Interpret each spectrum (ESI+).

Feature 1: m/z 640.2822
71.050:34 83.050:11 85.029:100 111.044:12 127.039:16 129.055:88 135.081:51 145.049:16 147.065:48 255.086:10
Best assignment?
Likely formula C27H42O16 ([M+NH4]+, ion C27H46NO16+). Likely class: Organooxygen compounds. RT 256 s.
Fragment ions: 71.050 C4H7O+; 83.050 C5H7O+; 85.029 C4H5O2+; 111.044 C6H7O2+; 127.039 C6H7O3+; 129.055 C6H9O3+; 135.081 C9H11O+; 145.049 C6H9O4+; 147.065 C6H11O4+; 255.086 C12H15O6+

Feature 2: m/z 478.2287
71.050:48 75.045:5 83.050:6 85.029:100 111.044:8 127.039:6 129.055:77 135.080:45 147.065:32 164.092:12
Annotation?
Level 3: related to the [M+NH4]+ ion of 2-Phenylethyl D-rutinoside, CC1OC(OCC2OC(OCCc3ccccc3)C(O)C(O)C2O)C(O)C(O)C1O, with +CH2O (+30.0106 Da). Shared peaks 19, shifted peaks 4. Formula C21H32O11, [M+NH4]+. The scaffold is a hypothesis. RT 258 s.
Fragment ions: 71.050 C4H7O+; 75.045 C3H7O2+; 83.050 C5H7O+; 85.029 C4H5O2+; 111.044 C6H7O2+; 127.039 C6H7O3+; 129.055 C6H9O3+; 135.080 C9H11O+; 147.065 C6H11O4+; 164.092 C6H14NO4+

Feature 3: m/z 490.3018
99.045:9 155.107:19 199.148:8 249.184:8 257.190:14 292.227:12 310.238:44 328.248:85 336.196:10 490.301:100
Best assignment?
Composition C24H44NO9+; not identified further. RT 261 s.
Fragment ions: 99.045 C5H7O2+; 155.107 C9H15O2+; 199.148 C15H19+; 249.184 C16H25O2+; 257.190 C18H25O+; 292.227 C18H30NO2+ (C6H14O7 lost); 310.238 C18H32NO3+ (C6H12O6 lost); 328.248 C18H34NO4+ (C6H10O5 lost); 490.301 precursor

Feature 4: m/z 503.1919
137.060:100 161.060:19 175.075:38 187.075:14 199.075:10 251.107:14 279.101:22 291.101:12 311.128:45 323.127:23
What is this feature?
Composition C26H31O10+; not identified further. RT 264 s.
Fragment ions: 137.060 C8H9O2+; 161.060 C10H9O2+; 175.075 C11H11O2+; 187.075 C12H11O2+; 199.075 C13H11O2+; 251.107 C17H15O2+; 279.101 C18H15O3+; 291.101 C19H15O3+; 311.128 C19H19O4+ (C7H12O6 lost); 323.127 C20H19O4+ (C6H12O6 lost)

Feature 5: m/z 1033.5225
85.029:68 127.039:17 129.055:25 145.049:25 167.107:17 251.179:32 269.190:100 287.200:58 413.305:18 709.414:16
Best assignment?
Composition C50H81O22+; not identified further. Likely class: Steroids and steroid derivatives. RT 265 s.
Fragment ions: 85.029 C4H5O2+; 127.039 C6H7O3+; 129.055 C6H9O3+; 145.049 C6H9O4+; 167.107 C10H15O2+; 251.179 C19H23+; 269.190 C19H25O+; 287.200 C19H27O2+; 413.305 C27H41O3+; 709.414 C38H61O12+

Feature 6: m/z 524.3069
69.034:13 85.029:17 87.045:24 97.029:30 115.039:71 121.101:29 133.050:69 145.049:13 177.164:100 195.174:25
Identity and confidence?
C24H42O11, [M+NH4]+, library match (level 2). SMILES CC(O)C=CC1C(C)CC(OC2OC(COC3OCC(O)(CO)C3O)C(O)C(O)C2O)CC1(C)C No standard was run, so an isomer is possible. RT 265 s.
Fragment ions: 69.034 C4H5O+; 85.029 C4H5O2+; 87.045 C4H7O2+; 97.029 C5H5O2+; 115.039 C5H7O3+; 121.101 C9H13+; 133.050 C5H9O4+; 145.049 C6H9O4+; 177.164 C13H21+; 195.174 C13H23O+

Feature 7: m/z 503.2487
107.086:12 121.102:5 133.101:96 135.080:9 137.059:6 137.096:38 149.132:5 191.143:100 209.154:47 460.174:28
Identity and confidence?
Likely formula C24H38O11 ([M+H]+, ion C24H39O11+). RT 268 s.
Fragment ions: 107.086 C8H11+; 121.102 C9H13+; 133.101 C10H13+; 135.080 C9H11O+; 137.059 C8H9O2+; 137.096 C9H13O+; 149.132 C11H17+; 191.143 C13H19O+; 209.154 C13H21O2+
Chance of each structure for C24H38O11 [M+H]+: Eriojaposide A, CC1=CC(=O)CC(C)(C)C1C=CC(C)OC1OC(COC2OCC(O)C(O)C2O)C(O)C(O)C1O, p=27%; CC1=CC(=O)CC(C)(C)C1C=CC(C)OC1OC(COC2OC(CO)C(O)C2O)C(O)C(O)C1O, p=10%; 3-Oxo-alpha-ionol 9-[apiosyl-(1->6)-glucoside], CC1=CC(=O)CC(C)(C)C1C=CC(C)OC1OC(COC2OCC(O)(CO)C2O)C(O)C(O)C1O, p=8%; something else, p=55%

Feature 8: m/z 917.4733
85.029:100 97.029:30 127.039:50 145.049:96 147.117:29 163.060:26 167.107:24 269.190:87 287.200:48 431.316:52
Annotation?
Composition C45H73O19+; not identified further. Likely class: Steroids and steroid derivatives. RT 268 s.
Fragment ions: 85.029 C4H5O2+; 97.029 C5H5O2+; 127.039 C6H7O3+; 145.049 C6H9O4+; 147.117 C11H15+; 163.060 C6H11O5+; 167.107 C10H15O2+; 269.190 C19H25O+; 287.200 C19H27O2+; 431.316 C27H43O4+

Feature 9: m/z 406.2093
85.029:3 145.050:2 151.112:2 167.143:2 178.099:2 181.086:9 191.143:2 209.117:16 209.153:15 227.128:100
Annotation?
Likely formula C18H28O9 ([M+NH4]+, ion C18H32NO9+). RT 270 s.
Fragment ions: 181.086 C10H13O3+; 209.117 C12H17O3+ (C6H15NO6 lost); 209.153 C13H21O2+ (C5H11NO7 lost); 227.128 C12H19O4+ (C6H13NO5 lost)
Chance of each structure for C18H28O9 [M+NH4]+: COc1cc(CCCOC2OC(CO)C(O)C(O)C2O)cc(OC)c1OC, p=50%; something else, p=50%

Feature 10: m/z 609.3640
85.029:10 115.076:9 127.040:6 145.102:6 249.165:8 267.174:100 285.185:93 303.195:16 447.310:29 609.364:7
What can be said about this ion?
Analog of (1beta,3beta,9xi,11alpha,14xi)-1,3,11-Trihydroxyfurosta-5,20(22),25-trien-27-yl beta-D-glucopyranoside (C=C(CCC1=C(C)C2C(CC3C4CC=C5CC(O)CC(O)C5(C)C4C(O)CC32C)O1)COC1OC(CO)C(O)C(O)C1O); mass difference +2.0157, +H2. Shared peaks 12, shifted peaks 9. Ion C33H53O10+, neutral C33H52O10. The scaffold is a hypothesis. RT 273 s.
Fragment ions: 85.029 C4H5O2+; 115.076 C6H11O2+; 127.040 C6H7O3+; 145.102 C11H13+; 249.165 C19H21+; 267.174 C19H23O+; 285.185 C19H25O2+; 303.195 C19H27O3+; 447.310 C27H43O5+ (C6H10O5 lost); 609.364 precursor

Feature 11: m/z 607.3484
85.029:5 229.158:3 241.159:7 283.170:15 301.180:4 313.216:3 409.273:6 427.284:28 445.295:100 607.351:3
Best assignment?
Composition C33H51O10+; not identified further. RT 275 s.
Fragment ions: 85.029 C4H5O2+; 241.159 C17H21O+; 283.170 C19H23O2+; 301.180 C19H25O3+; 409.273 C27H37O3+ (C6H14O7 lost); 427.284 C27H39O4+ (C6H12O6 lost); 445.295 C27H41O5+ (C6H10O5 lost); 607.351 precursor

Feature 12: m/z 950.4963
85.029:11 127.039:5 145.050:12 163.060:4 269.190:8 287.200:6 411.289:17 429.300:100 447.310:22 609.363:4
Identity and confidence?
Likely formula C45H72O20 ([M+NH4]+, ion C45H76NO20+). Likely class: Steroids and steroid derivatives. RT 278 s.
Fragment ions: 85.029 C4H5O2+; 127.039 C6H7O3+; 145.050 C6H9O4+; 269.190 C19H25O+; 287.200 C19H27O2+; 411.289 C27H39O3+; 429.300 C27H41O4+; 447.310 C27H43O5+

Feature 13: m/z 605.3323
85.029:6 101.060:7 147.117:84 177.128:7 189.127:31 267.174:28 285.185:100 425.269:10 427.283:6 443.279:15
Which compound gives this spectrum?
Composition C33H49O10+; not identified further. RT 278 s.
Fragment ions: 85.029 C4H5O2+; 101.060 C5H9O2+; 147.117 C11H15+; 177.128 C12H17O+; 189.127 C13H17O+; 267.174 C19H23O+; 285.185 C19H25O2+; 425.269 C27H37O4+ (C6H12O6 lost); 427.283 C27H39O4+ (C6H10O6 lost); 443.279 C27H39O5+ (C6H10O5 lost)

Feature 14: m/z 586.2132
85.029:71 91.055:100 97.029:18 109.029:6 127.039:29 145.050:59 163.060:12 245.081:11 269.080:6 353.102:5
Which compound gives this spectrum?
Likely formula C26H32O14 ([M+NH4]+, ion C26H36NO14+). RT 278 s.
Fragment ions: 85.029 C4H5O2+; 91.055 C7H7+; 97.029 C5H5O2+; 109.029 C6H5O2+; 127.039 C6H7O3+; 145.050 C6H9O4+; 163.060 C6H11O5+; 245.081 C14H13O4+; 269.080 C16H13O4+

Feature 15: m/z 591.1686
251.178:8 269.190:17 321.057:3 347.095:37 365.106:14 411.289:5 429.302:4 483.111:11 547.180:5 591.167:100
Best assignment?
Likely formula C26H32O14 ([M+Na]+, ion C26H32NaO14+). RT 279 s.
Fragment ions: 269.190 C19H25O+; 321.057 C13H14NaO8+; 347.095 C12H20NaO10+; 365.106 C12H22NaO11+; 547.180 C25H32NaO12+ (CO2 lost); 591.167 precursor
Chance of each structure for C26H32O14 [M+Na]+: O=C(OCc1ccccc1)c1c(O)cccc1OC1OC(COC2OC(CO)C(O)C(O)C2O)C(O)C(O)C1O (in silico), p=13%; something else, p=87%

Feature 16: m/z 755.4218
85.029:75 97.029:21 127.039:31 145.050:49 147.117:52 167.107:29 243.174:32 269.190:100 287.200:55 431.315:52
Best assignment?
Likely formula C39H62O14 ([M+H]+, ion C39H63O14+). Likely class: Steroids and steroid derivatives. RT 280 s.
Fragment ions: 85.029 C4H5O2+; 97.029 C5H5O2+; 127.039 C6H7O3+; 145.050 C6H9O4+; 147.117 C11H15+; 167.107 C10H15O2+; 243.174 C17H23O+; 269.190 C19H25O+; 287.200 C19H27O2+; 431.315 C27H43O4+
Chance of each structure for C39H62O14 [M+H]+: Pamaqueside, CC1CCC2(OC1)OC1CC3C4CCC5CC(OC6OC(CO)C(OC7OC(CO)C(O)C(O)C7O)C(O)C6O)CCC5(C)C4C(=O)CC3(C)C1C2C, p=42%; something else, p=58%

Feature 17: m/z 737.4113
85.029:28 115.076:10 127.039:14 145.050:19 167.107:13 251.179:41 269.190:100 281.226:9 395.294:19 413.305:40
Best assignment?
Composition C39H61O13+; not identified further. Likely class: Steroids and steroid derivatives. RT 281 s.
Fragment ions: 85.029 C4H5O2+; 115.076 C6H11O2+; 127.039 C6H7O3+; 145.050 C6H9O4+; 167.107 C10H15O2+; 251.179 C19H23+; 269.190 C19H25O+; 281.226 C21H29+; 395.294 C27H39O2+; 413.305 C27H41O3+

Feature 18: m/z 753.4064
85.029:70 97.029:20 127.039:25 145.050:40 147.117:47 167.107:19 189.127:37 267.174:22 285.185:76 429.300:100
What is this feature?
Composition C39H61O14+; not identified further. Likely class: Steroids and steroid derivatives. RT 284 s.
Fragment ions: 85.029 C4H5O2+; 97.029 C5H5O2+; 127.039 C6H7O3+; 145.050 C6H9O4+; 147.117 C11H15+; 167.107 C10H15O2+; 189.127 C13H17O+; 267.174 C19H23O+; 285.185 C19H25O2+; 429.300 C27H41O4+

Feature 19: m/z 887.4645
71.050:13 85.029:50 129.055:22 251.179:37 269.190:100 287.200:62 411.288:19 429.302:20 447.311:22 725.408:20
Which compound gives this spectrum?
Likely formula C44H70O18 ([M+H]+, ion C44H71O18+). Likely class: Steroids and steroid derivatives. RT 286 s.
Fragment ions: 71.050 C4H7O+; 85.029 C4H5O2+; 129.055 C6H9O3+; 251.179 C19H23+; 269.190 C19H25O+; 287.200 C19H27O2+; 411.288 C27H39O3+; 429.302 C27H41O4+; 447.311 C27H43O5+; 725.408 C38H61O13+ (C6H10O5 lost)

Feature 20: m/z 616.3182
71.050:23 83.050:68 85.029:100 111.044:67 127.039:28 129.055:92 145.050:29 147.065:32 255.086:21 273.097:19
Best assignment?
Likely formula C26H46O15 ([M+NH4]+, ion C26H50NO15+). RT 287 s.
Fragment ions: 71.050 C4H7O+; 83.050 C5H7O+; 85.029 C4H5O2+; 111.044 C6H7O2+; 127.039 C6H7O3+; 129.055 C6H9O3+; 145.050 C6H9O4+; 147.065 C6H11O4+; 255.086 C12H15O6+; 273.097 C12H17O7+

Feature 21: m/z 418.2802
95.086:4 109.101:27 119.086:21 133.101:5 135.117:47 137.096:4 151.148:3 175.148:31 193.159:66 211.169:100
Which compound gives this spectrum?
Likely formula C21H36O7 ([M+NH4]+, ion C21H40NO7+). RT 288 s.
Fragment ions: 95.086 C7H11+; 109.101 C8H13+; 119.086 C9H11+; 133.101 C10H13+; 135.117 C10H15+; 137.096 C9H13O+; 175.148 C13H19+; 193.159 C13H21O+; 211.169 C13H23O2+

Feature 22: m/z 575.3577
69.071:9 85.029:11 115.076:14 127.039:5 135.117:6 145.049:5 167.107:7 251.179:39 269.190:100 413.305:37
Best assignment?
Composition C33H51O8+; not identified further. Likely class: Steroids and steroid derivatives. RT 290 s.
Fragment ions: 69.071 C5H9+; 85.029 C4H5O2+; 115.076 C6H11O2+; 127.039 C6H7O3+; 135.117 C10H15+; 145.049 C6H9O4+; 167.107 C10H15O2+; 251.179 C19H23+; 269.190 C19H25O+; 413.305 C27H41O3+ (C6H10O5 lost)

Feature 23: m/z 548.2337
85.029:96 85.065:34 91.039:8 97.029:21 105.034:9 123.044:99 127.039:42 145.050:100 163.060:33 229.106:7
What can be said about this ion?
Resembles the [M+NH4]+ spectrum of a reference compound (C=CCc1ccc(OC2OC(COC3OC(CO)C(O)C(O)C3O)C(O)C(O)C2O)c(O)c1, m/z 492.2076); the precursor differs by +C3H4O. (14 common, 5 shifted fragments) Likely C24H34O13, observed as [M+NH4]+. The scaffold is a hypothesis. RT 290 s.
Fragment ions: 85.029 C4H5O2+; 91.039 C3H7O3+; 97.029 C5H5O2+; 105.034 C7H5O+; 123.044 C7H7O2+; 127.039 C6H7O3+; 145.050 C6H9O4+; 163.060 C6H11O5+

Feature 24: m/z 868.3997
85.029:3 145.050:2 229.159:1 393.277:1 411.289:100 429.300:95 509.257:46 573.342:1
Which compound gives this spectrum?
Likely formula C39H62O18S ([M+NH4]+, ion C39H66NO18S+). RT 292 s.
Fragment ions: 411.289 C27H39O3+; 429.300 C27H41O4+

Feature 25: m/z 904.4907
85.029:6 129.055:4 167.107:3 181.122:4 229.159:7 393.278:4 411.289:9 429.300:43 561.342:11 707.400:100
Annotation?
Likely formula C44H70O18 ([M+NH4]+, ion C44H74NO18+). Likely class: Steroids and steroid derivatives. RT 294 s.
Fragment ions: 85.029 C4H5O2+; 229.159 C16H21O+; 393.278 C27H37O2+; 411.289 C27H39O3+; 429.300 C27H41O4+; 561.342 C32H49O8+; 707.400 C38H59O12+ (C6H15NO6 lost)

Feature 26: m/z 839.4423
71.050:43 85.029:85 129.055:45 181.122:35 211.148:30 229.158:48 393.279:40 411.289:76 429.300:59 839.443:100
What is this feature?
Likely formula C43H66O16 ([M+H]+, ion C43H67O16+). Likely class: Steroids and steroid derivatives. RT 295 s.
Fragment ions: 71.050 C4H7O+; 85.029 C4H5O2+; 129.055 C6H9O3+; 181.122 C11H17O2+; 211.148 C16H19+; 229.158 C16H21O+; 393.279 C27H37O2+; 411.289 C27H39O3+; 429.300 C27H41O4+; 839.443 precursor

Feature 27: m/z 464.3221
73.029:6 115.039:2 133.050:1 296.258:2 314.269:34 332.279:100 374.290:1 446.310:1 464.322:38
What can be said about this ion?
Composition C23H46NO8+; not identified further. RT 295 s.
Fragment ions: 73.029 C3H5O2+; 314.269 C18H36NO3+ (C5H10O5 lost); 332.279 C18H38NO4+ (C5H8O4 lost); 464.322 precursor

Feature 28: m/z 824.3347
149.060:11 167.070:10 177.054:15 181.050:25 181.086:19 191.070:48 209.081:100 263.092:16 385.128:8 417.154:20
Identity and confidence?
Likely formula C39H50O18 ([M+NH4]+, ion C39H54NO18+). Likely class: Lignan glycosides. RT 299 s.
Fragment ions: 149.060 C9H9O2+; 167.070 C9H11O3+; 177.054 C10H9O3+; 181.050 C9H9O4+; 181.086 C10H13O3+; 191.070 C11H11O3+; 209.081 C11H13O4+; 263.092 C14H15O5+; 385.128 C21H21O7+; 417.154 C22H25O8+
Chance of each structure for C39H50O18 [M+NH4]+: COc1cc(C2OCC3C(c4cc(OC)c(OC(CO)C(O)c5cc(OC)c(OC6OC(CO)C(O)C(O)C6O)c(OC)c5)c(OC)c4)OCC23)cc(OC)c1O, p=9%; COc1cc(C(O)C(CO)Oc2c(OC)cc(C3OCC4C(c5cc(OC)c(OC6OC(CO)C(O)C(O)C6O)c(OC)c5)OCC34)cc2OC)cc(OC)c1O, p=7%; something else, p=84%

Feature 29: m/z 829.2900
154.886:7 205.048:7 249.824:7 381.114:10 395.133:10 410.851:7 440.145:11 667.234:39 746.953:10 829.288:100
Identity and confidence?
Likely formula C39H50O18 ([M+Na]+, ion C39H50NaO18+). RT 300 s.
Fragment ions: 205.048 C9H10NaO4+; 381.114 C25H17O4+; 667.234 C33H40NaO13+ (C6H10O5 lost); 829.288 precursor
Chance of each structure for C39H50O18 [M+Na]+: COc1cc(C2OCC3C(c4cc(OC)c(OC(CO)C(O)c5cc(OC)c(OC6OC(CO)C(O)C(O)C6O)c(OC)c5)c(OC)c4)OCC23)cc(OC)c1O, p=29%; COc1cc(C(O)C(CO)Oc2c(OC)cc(C3OCC4C(c5cc(OC)c(OC6OC(CO)C(O)C(O)C6O)c(OC)c5)OCC34)cc2OC)cc(OC)c1O, p=7%; COc1cc(C2OCC3C(c4cc(OC)c(OC(CO)C(O)c5ccc(OC)c(OC6OC(CO)C(O)C(O)C6O)c5OC)c(OC)c4)OCC23)cc(OC)c1O (in silico), p=3%; something else, p=61%

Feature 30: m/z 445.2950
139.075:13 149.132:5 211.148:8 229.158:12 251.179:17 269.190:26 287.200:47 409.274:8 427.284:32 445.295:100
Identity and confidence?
Composition C27H41O5+; not identified further. Likely class: Steroids and steroid derivatives. RT 303 s.
Fragment ions: 139.075 C8H11O2+; 149.132 C11H17+; 211.148 C16H19+; 229.158 C16H21O+; 251.179 C19H23+ (C8H18O5 lost); 269.190 C19H25O+ (C8H16O4 lost); 287.200 C19H27O2+ (C8H14O3 lost); 409.274 C27H37O3+ (2 H2O lost); 427.284 C27H39O4+ (H2O lost); 445.295 precursor

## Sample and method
Species: Albuca bracteata
MS platform: Orbitrap Fusion
Setting: botanical garden, adult live plants
Material: leaf
Study: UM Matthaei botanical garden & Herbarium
Keywords: Plant peptides
Repository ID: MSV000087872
